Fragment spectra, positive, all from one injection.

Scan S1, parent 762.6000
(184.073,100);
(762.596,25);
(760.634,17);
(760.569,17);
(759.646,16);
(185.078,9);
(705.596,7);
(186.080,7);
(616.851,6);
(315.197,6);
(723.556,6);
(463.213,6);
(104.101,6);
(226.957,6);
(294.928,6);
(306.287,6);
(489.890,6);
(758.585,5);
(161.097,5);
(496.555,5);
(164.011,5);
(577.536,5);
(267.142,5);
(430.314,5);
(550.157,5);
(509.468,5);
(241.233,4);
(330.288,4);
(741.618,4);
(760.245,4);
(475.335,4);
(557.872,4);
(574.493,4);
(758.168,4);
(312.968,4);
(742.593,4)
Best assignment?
phosphatidylcholine; PC 34:0; C42H84NO8P; [M+H]+. Eluted at 12.5 min.

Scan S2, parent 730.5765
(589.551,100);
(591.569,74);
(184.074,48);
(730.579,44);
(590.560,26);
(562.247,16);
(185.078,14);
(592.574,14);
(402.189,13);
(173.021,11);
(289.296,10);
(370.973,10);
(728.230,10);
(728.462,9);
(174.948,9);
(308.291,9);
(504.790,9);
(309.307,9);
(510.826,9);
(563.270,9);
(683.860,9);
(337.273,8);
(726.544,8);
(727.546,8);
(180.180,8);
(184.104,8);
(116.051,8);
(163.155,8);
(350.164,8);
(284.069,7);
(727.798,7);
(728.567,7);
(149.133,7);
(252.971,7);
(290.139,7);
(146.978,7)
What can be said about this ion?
Peaks explained: 591.569 C39H75O3+, 590.560 C35H77NO3P+. Ion formula C41H81NO7P+; adduct and structure open. Likely class: Glycerophospholipids. Estimated probability 0.93. Eluted at 12.6 min.

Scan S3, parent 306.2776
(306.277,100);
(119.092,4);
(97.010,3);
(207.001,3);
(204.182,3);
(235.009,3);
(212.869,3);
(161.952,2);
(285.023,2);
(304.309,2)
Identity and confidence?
No confident match or formula. Eluted at 12.6 min.

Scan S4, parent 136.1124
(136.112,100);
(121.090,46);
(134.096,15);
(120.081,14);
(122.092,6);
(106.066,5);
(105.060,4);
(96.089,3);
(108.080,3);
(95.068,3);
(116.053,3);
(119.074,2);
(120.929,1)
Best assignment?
Ion formula C9H14N+; adduct and structure open. Likely class: Pyridines and derivatives. Estimated probability 1.00. Eluted at 13.1 min.

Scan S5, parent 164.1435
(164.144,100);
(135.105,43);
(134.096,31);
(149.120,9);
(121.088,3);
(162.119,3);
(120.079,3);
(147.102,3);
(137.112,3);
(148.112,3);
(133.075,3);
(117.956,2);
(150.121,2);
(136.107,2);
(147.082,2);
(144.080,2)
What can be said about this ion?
Peaks explained: 148.112 C10H14N+, 134.096 C9H12N+, 120.079 C8H10N+. C11H18N+; most likely C11H17N as [M+H]+. No structure assigned. Estimated probability 0.96. Eluted at 13.5 min.

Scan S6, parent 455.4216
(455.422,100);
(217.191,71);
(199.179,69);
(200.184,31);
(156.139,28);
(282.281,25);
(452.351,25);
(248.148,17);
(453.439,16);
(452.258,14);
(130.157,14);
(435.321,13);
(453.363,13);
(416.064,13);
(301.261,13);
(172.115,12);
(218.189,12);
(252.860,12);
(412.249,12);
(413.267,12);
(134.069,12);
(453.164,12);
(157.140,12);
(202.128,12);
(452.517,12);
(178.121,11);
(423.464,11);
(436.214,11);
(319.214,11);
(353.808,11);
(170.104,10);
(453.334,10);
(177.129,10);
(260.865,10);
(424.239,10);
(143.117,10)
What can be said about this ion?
Unknown. Eluted at 13.8 min.

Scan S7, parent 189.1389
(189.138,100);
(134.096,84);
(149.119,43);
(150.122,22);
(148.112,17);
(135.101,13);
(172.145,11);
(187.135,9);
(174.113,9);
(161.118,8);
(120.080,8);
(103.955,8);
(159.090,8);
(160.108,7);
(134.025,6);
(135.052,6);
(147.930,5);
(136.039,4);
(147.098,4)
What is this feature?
Fragments: 159.090 C10H11N2+, 148.112 C10H14N+, 134.096 C9H12N+, 120.080 C8H10N+. Ion formula C12H17N2+; adduct and structure open. Estimated probability 0.99. Eluted at 14.0 min.

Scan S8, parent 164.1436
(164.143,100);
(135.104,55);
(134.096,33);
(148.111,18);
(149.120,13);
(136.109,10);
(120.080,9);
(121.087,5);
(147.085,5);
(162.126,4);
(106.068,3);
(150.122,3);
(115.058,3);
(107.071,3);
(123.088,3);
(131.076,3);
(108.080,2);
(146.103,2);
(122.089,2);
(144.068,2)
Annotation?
C11H18N+; most likely C11H17N as [M+H]+. No structure assigned. Likely class: Pyridines and derivatives. Estimated probability 0.98. Eluted at 14.0 min.

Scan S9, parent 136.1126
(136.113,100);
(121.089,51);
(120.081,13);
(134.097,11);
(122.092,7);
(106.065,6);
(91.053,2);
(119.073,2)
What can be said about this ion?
Ion formula C9H14N+; adduct and structure open. Likely class: Pyridines and derivatives. Estimated probability 1.00. Eluted at 14.2 min.

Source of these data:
Source given for the study: mixed oral bacterial isolates
Mass spectrometer: maXis
Run details: material: biofilm extract
Dataset: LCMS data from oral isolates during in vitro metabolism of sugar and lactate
Keywords: oral bacteria
